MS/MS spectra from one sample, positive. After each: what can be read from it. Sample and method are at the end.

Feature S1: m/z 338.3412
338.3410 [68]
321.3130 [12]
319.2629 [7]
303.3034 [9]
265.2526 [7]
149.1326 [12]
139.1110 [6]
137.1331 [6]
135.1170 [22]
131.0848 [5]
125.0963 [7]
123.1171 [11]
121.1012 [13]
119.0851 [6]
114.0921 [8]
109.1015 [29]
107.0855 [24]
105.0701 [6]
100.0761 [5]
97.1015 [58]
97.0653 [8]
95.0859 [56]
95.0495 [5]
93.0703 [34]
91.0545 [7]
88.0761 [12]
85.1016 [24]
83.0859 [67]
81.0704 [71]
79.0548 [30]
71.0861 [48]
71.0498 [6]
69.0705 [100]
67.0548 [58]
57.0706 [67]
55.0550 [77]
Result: Ion C22H44NO+, likely [M+H]+ of C22H43NO; structure open. Likely class: Fatty Acyls. Retention time: 0.1 min.
Annotated peaks: 55.0550 = C4H7+; 57.0706 = C4H9+; 67.0548 = C5H7+; 69.0705 = C5H9+; 71.0498 = C4H7O+; 71.0861 = C5H11+; 79.0548 = C6H7+; 81.0704 = C6H9+; 83.0859 = C6H11+; 85.1016 = C6H13+; 88.0761 = C4H10NO+; 91.0545 = C7H7+; 93.0703 = C7H9+; 95.0495 = C6H7O+; 95.0859 = C7H11+; 97.0653 = C6H9O+; 97.1015 = C7H13+; 100.0761 = C5H10NO+; 105.0701 = C8H9+; 107.0855 = C8H11+; 109.1015 = C8H13+; 114.0921 = C6H12NO+; 119.0851 = C9H11+; 121.1012 = C9H13+; 123.1171 = C9H15+; 125.0963 = C8H13O+; 135.1170 = C10H15+; 137.1331 = C10H17+; 149.1326 = C11H17+; 265.2526 = C18H33O+; 338.3410 = C22H44NO+ precursor

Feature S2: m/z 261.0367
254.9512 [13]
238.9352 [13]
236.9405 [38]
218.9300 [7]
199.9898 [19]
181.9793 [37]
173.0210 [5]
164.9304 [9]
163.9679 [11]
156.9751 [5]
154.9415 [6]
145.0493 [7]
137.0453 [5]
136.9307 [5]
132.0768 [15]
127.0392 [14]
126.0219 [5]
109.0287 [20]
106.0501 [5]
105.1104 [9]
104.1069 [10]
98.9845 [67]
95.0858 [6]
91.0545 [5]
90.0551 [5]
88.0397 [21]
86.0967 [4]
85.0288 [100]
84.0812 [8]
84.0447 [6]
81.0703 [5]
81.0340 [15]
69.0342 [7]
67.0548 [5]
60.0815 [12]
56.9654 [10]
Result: Ion C6H14O9P+, likely [M+H]+ of C6H13O9P; structure open. Retention time: 0.3 min.
Annotated peaks: 67.0548 = C5H7+; 69.0342 = C4H5O+; 81.0340 = C5H5O+; 81.0703 = C6H9+; 85.0288 = C4H5O2+; 98.9845 = H4O4P+; 109.0287 = C6H5O2+; 127.0392 = C6H7O3+; 137.0453 = C4H9O5+; 173.0210 = C3H10O6P+

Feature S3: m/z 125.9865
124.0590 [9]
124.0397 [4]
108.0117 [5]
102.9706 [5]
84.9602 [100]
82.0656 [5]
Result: Not annotated. Retention time: 0.8 min.

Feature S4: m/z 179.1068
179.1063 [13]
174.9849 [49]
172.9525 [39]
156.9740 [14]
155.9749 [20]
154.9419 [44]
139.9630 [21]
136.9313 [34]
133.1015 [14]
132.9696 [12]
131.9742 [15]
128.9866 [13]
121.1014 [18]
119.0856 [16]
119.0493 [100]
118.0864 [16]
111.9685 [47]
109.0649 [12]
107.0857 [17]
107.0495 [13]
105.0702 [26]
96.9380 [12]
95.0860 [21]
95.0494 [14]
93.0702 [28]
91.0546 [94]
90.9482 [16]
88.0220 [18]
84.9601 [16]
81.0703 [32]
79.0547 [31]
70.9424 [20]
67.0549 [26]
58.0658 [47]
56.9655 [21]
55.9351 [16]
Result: The ion is C11H15O2+. Retention time: 0.9 min.
Annotated peaks: 67.0549 = C5H7+; 79.0547 = C6H7+; 81.0703 = C6H9+; 91.0546 = C7H7+; 93.0702 = C7H9+; 95.0494 = C6H7O+; 95.0860 = C7H11+; 105.0702 = C8H9+; 107.0495 = C7H7O+; 107.0857 = C8H11+; 109.0649 = C7H9O+; 119.0493 = C8H7O+; 119.0856 = C9H11+; 121.1014 = C9H13+; 133.1015 = C10H13+; 179.1063 = C11H15O2+ precursor

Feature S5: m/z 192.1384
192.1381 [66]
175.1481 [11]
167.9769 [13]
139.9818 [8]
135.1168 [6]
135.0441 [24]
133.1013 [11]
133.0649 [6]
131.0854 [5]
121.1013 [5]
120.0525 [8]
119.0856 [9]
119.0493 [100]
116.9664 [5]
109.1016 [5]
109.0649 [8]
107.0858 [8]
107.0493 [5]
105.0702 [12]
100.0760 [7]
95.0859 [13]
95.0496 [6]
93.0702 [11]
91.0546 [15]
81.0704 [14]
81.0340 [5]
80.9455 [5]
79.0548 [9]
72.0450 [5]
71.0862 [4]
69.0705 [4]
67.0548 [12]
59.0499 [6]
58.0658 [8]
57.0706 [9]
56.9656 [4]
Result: The ion is C12H18NO+. Retention time: 2.6 min.
Annotated peaks: 57.0706 = C4H9+; 58.0658 = C3H8N+; 59.0499 = C3H7O+; 67.0548 = C5H7+; 69.0705 = C5H9+; 71.0862 = C5H11+; 72.0450 = C3H6NO+; 79.0548 = C6H7+; 81.0340 = C5H5O+; 81.0704 = C6H9+; 91.0546 = C7H7+; 93.0702 = C7H9+; 95.0496 = C6H7O+; 95.0859 = C7H11+; 100.0760 = C5H10NO+; 105.0702 = C8H9+; 107.0493 = C7H7O+; 107.0858 = C8H11+; 109.0649 = C7H9O+; 109.1016 = C8H13+; 119.0493 = C8H7O+; 119.0856 = C9H11+; 121.1013 = C9H13+; 131.0854 = C10H11+; 133.0649 = C9H9O+; 133.1013 = C10H13+; 135.1168 = C10H15+; 192.1381 = C12H18NO+ precursor

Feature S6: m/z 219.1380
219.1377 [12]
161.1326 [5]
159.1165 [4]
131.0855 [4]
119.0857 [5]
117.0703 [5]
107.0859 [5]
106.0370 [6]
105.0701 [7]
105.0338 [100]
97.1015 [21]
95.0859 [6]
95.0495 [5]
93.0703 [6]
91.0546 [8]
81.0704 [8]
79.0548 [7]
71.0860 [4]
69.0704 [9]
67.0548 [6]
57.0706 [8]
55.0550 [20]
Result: The ion is C14H19O2+. Retention time: 2.8 min.
Annotated peaks: 55.0550 = C4H7+; 57.0706 = C4H9+; 67.0548 = C5H7+; 69.0704 = C5H9+; 71.0860 = C5H11+; 79.0548 = C6H7+; 81.0704 = C6H9+; 91.0546 = C7H7+; 93.0703 = C7H9+; 95.0495 = C6H7O+; 95.0859 = C7H11+; 97.1015 = C7H13+; 105.0338 = C7H5O+; 105.0701 = C8H9+; 107.0859 = C8H11+; 117.0703 = C9H9+; 119.0857 = C9H11+; 131.0855 = C10H11+; 159.1165 = C12H15+; 161.1326 = C12H17+; 219.1377 = C14H19O2+ precursor

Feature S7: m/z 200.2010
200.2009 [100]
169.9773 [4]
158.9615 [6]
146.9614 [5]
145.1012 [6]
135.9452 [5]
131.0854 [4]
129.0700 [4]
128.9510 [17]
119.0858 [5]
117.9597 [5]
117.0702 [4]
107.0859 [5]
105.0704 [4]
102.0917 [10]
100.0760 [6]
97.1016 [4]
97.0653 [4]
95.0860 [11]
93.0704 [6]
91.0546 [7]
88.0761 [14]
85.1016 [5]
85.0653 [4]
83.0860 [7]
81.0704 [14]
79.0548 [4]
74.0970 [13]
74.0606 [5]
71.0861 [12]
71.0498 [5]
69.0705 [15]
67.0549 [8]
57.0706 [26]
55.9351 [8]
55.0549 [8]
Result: The ion is C12H26NO+. Retention time: 2.9 min.
Possible structures for C12H25NO [M+H]+ (probability): 19% Dodecanamide, CCCCCCCCCCCC(N)=O; 81% none of these
Annotated peaks: 55.0549 = C4H7+; 57.0706 = C4H9+; 67.0549 = C5H7+; 69.0705 = C5H9+; 71.0498 = C4H7O+; 71.0861 = C5H11+; 74.0606 = C3H8NO+; 74.0970 = C4H12N+; 79.0548 = C6H7+; 81.0704 = C6H9+; 83.0860 = C6H11+; 85.0653 = C5H9O+; 85.1016 = C6H13+; 88.0761 = C4H10NO+; 93.0704 = C7H9+; 95.0860 = C7H11+; 97.0653 = C6H9O+; 97.1016 = C7H13+; 100.0760 = C5H10NO+; 102.0917 = C5H12NO+; 107.0859 = C8H11+; 200.2009 = C12H26NO+ precursor

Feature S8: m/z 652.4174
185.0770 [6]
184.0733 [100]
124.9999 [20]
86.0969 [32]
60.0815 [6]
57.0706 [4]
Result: The ion is C32H63NO10P+. Likely class: Glycerophospholipids. Retention time: 3.0 min.
Annotated peaks: 57.0706 = C4H9+; 60.0815 = C3H10N+; 86.0969 = C5H12N+; 124.9999 = C2H6O4P+; 184.0733 = C5H15NO4P+

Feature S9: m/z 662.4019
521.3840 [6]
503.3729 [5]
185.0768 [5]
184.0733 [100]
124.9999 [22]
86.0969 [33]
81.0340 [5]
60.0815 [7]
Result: The ion is C33H61NO10P+. Retention time: 3.0 min.
Annotated peaks: 60.0815 = C3H10N+; 81.0340 = C5H5O+; 86.0969 = C5H12N+; 124.9999 = C2H6O4P+; 184.0733 = C5H15NO4P+; 503.3729 = C31H51O5+; 521.3840 = C31H53O6+

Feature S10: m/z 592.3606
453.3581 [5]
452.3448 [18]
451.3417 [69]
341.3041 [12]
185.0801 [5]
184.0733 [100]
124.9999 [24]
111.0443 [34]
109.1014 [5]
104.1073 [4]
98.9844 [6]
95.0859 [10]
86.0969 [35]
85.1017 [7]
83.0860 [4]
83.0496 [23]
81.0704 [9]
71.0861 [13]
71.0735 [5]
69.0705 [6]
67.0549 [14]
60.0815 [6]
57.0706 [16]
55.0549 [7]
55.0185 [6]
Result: The ion is C29H55NO9P+. Retention time: 3.0 min.
Annotated peaks: 55.0185 = C3H3O+; 55.0549 = C4H7+; 57.0706 = C4H9+; 60.0815 = C3H10N+; 67.0549 = C5H7+; 69.0705 = C5H9+; 71.0861 = C5H11+; 81.0704 = C6H9+; 83.0496 = C5H7O+; 83.0860 = C6H11+; 85.1017 = C6H13+; 86.0969 = C5H12N+; 95.0859 = C7H11+; 98.9844 = H4O4P+; 104.1073 = C5H14NO+; 109.1014 = C8H13+; 111.0443 = C6H7O2+; 124.9999 = C2H6O4P+; 184.0733 = C5H15NO4P+; 451.3417 = C27H47O5+; 453.3581 = C27H49O5+

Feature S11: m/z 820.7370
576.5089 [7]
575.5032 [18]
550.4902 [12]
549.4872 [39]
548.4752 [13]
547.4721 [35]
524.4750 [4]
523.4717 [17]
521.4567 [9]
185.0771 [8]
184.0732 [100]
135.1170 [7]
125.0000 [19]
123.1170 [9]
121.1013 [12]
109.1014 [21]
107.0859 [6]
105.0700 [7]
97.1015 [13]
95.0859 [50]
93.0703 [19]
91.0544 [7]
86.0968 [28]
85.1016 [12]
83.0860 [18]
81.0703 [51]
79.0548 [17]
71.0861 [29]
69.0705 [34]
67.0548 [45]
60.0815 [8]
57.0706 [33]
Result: Precursor ion composition C51H98NO6+; no structure assigned. Retention time: 5.4 min.
Annotated peaks: 57.0706 = C4H9+; 60.0815 = C3H10N+; 67.0548 = C5H7+; 69.0705 = C5H9+; 71.0861 = C5H11+; 79.0548 = C6H7+; 81.0703 = C6H9+; 83.0860 = C6H11+; 85.1016 = C6H13+; 86.0968 = C5H12N+; 91.0544 = C7H7+; 93.0703 = C7H9+; 95.0859 = C7H11+; 97.1015 = C7H13+; 105.0700 = C8H9+; 107.0859 = C8H11+; 109.1014 = C8H13+; 121.1013 = C9H13+; 123.1170 = C9H15+; 135.1170 = C10H15+; 184.0732 = C9H12O4+•; 521.4567 = C33H61O4+; 523.4717 = C33H63O4+; 547.4721 = C35H63O4+; 549.4872 = C35H65O4+; 575.5032 = C37H67O4+

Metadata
Source: Mus musculus
MS platform: Q Exactive
Sample metadata: method: C8 column, positive mode, Q Exactive; latitude and longitude as deposited: 35.19 N, 97.44 W; material: heart slices; extract: methanol-water (1:1)
Title: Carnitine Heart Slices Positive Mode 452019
